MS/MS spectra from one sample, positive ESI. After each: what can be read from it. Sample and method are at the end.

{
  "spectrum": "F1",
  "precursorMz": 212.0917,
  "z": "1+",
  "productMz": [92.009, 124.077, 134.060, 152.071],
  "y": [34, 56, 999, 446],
  "label": ["", "C7H10NO+ loss of C3H4O3", "C8H8NO+ loss of C2H6O3", "C8H10NO2+ loss of C2H4O2"]
}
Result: C10H14NO4+; most likely C10H13NO4 as [M+H]+. No structure assigned. Confidence 0.93. Observed at 4.3 min.
Candidates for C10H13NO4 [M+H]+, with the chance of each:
  CC(=O)OCc1c(CO)cnc(C)c1O (8%)
  CC(=O)OCc1cnc(C)c(O)c1CO (in silico) (3%)
  none of these (89%)

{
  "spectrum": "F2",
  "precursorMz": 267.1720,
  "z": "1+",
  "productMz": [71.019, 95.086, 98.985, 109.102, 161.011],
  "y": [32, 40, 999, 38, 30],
  "label": ["", "C7H11+", "H4O4P+", "", ""]
}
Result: Best structure, with high confidence: Tributyl phosphate, CCCCOP(=O)(OCCCC)OCCCC (C12H27O4P, [M+H]+). Confidence 0.90. Observed at 10.3 min.
Candidates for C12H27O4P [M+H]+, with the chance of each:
  Tributyl phosphate, CCCCOP(=O)(OCCCC)OCCCC (90%)
  none of these (10%)

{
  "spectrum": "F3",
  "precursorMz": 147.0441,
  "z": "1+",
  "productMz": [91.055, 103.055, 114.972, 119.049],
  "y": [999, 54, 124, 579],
  "label": ["C7H7+ loss of C2O2", "C8H7+ loss of CO2", "", "C8H7O+ loss of CO"]
}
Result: Ion formula C9H7O2+; adduct and structure open. Possibly formed in the source. Confidence 1.00. Observed at 2.4 min.

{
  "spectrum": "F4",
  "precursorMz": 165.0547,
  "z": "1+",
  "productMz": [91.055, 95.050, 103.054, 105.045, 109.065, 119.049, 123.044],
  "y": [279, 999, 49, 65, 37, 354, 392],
  "label": ["C7H7+ loss of C2H2O3", "C6H7O+ loss of C3H2O2", "C8H7+ loss of CH2O3", "", "", "C8H7O+ loss of CH2O2", "C7H7O2+ loss of C2H2O"]
}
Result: Ion formula C9H9O3+; adduct and structure open. Confidence 1.00. Observed at 2.4 min.

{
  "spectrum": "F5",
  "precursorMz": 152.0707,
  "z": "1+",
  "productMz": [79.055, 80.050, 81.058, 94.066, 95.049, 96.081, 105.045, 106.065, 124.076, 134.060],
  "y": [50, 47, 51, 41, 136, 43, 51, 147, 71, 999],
  "label": ["C6H7+ loss of C2H3NO2", "C5H6N+ loss of C3H4O2", "", "C6H8N+ loss of C2H2O2", "C6H7O+ loss of C2H3NO", "C6H10N+ loss of C2O2", "", "C7H8N+ loss of CH2O2", "C7H10NO+ loss of CO", "C8H8NO+ loss of H2O"]
}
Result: C8H10NO2+; most likely C8H9NO2 as [M+H]+. No structure assigned. Confidence 0.98. Observed at 1.9 min.

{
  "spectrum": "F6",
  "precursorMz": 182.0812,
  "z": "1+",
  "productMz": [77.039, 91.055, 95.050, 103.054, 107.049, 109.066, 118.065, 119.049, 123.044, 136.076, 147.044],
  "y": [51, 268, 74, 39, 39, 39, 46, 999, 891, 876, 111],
  "label": ["", "C7H7+ benzyl/tropylium", "C6H7O+ loss of C3H5NO2", "C8H7+ loss of CH5NO3", "", "", "C8H8N+ loss of CH2O2 + H2O", "C8H7O+ loss of CH5NO2", "C7H7O2+ loss of C2H5NO", "C8H10NO+ tyrosine immonium", "C9H7O2+ loss of H2O + NH3"]
}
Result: [M+H]+, C9H11NO3, NC(Cc1ccc(O)cc1)C(=O)O, Tyrosine [level 2] Regioisomers cannot be ruled out by MS2. Observed at 2.5 min.

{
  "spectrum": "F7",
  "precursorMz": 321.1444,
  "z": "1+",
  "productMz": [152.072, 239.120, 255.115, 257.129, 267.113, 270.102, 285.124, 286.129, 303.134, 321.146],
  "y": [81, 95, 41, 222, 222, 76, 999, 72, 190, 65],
  "label": ["", "", "", "C15H17N2O2+ loss of CH2O2 + H2O", "C16H15N2O2+ loss of 3 H2O", "", "C16H17N2O3+ loss of 2 H2O", "", "C16H19N2O4+ loss of H2O", "C16H21N2O5+ precursor"]
}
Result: Ion formula C16H21N2O5+; adduct and structure open. Confidence 0.97. Observed at 5.5 min.
Candidates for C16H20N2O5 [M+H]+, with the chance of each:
  Cc1ncc(CO)c(Cc2nc(C)c(O)c(CO)c2CO)c1O (16%)
  5-(3-carboxypropanoylamino)-2-piperidin-1-ylbenzoic acid, O=C(O)CCC(=O)Nc1ccc(N2CCCCC2)c(C(=O)O)c1 (5%)
  none of these (79%)

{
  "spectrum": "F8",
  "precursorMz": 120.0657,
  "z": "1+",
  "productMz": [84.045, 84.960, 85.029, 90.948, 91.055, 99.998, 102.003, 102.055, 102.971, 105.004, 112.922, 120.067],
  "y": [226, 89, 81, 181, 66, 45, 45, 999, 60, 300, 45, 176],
  "label": ["C4H6NO+ loss of 2 H2O", "", "C4H5O2+ loss of H2O + NH3", "", "", "", "", "C4H8NO2+ loss of H2O", "", "", "", "C4H10NO3+ precursor"]
}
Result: C4H10NO3+; most likely C4H9NO3 as [M+H]+. No structure assigned. Confidence 0.94. Observed at 0.7 min.
Candidates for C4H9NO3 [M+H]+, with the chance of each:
  4-amino-4-hydroxybutanoic acid, NC(O)CCC(=O)O (27%)
  .gamma.-Amino-.beta.-hydroxybutyric acid, NCC(O)CC(=O)O (7%)
  3-amino-3-hydroxybutanoic acid, CC(N)(O)CC(=O)O (4%)
  none of these (62%)

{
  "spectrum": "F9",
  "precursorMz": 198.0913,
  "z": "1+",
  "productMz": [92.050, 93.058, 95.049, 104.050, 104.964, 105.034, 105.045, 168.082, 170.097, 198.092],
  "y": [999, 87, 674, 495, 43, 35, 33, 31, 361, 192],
  "label": ["C6H6N+", "", "C6H7O+", "C7H6N+ loss of C6H6O", "", "", "", "", "C12H12N+ loss of CO", "C13H12NO+ precursor"]
}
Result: Ion formula C13H12NO+; adduct and structure open. Confidence 1.00. Observed at 9.1 min.

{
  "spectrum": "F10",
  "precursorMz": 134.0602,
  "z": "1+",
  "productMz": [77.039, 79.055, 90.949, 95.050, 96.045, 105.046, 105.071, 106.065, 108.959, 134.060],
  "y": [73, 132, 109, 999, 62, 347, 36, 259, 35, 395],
  "label": ["C6H5+ loss of C2H3NO", "C6H7+ loss of C2HNO", "", "C6H7O+ loss of C2HN", "C5H6NO+ loss of C3H2", "", "", "C7H8N+ loss of CO", "", "C8H8NO+ precursor"]
}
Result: Ion formula C8H8NO+; adduct and structure open. Another ion of the same compound would help confirm this. Confidence 0.98. Observed at 1.9 min.

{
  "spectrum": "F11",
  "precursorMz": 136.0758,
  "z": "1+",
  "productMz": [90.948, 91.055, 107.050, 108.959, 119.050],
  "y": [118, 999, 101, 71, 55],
  "label": ["", "C7H7+ loss of CH3NO", "C7H7O+ loss of CH3N", "", "C8H7O+ loss of NH3"]
}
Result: Ion formula C8H10NO+; adduct and structure open. Possibly formed in the source. Confidence 0.98. Observed at 2.5 min.

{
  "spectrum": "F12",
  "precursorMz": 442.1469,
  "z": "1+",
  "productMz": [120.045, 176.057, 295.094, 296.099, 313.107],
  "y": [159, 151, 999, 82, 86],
  "label": ["C7H6NO+", "C7H6N5O+", "C14H11N6O2+", "", ""]
}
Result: [M+H]+ of folic acid (C19H19N7O6); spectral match. N(Cc1cnc2[nH]c(N)nc(=O)c2n1)c1ccc(C(=O)NC(CCC(=O)O)C(=O)O)cc1. Compound class: Carboxylic acids and derivatives. Observed at 6.3 min.

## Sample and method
Acquired on: Thermo Fusion
Sample: run type: standard; material: metabolite standards
Data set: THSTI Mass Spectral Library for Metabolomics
Tags: metabolomics, standards
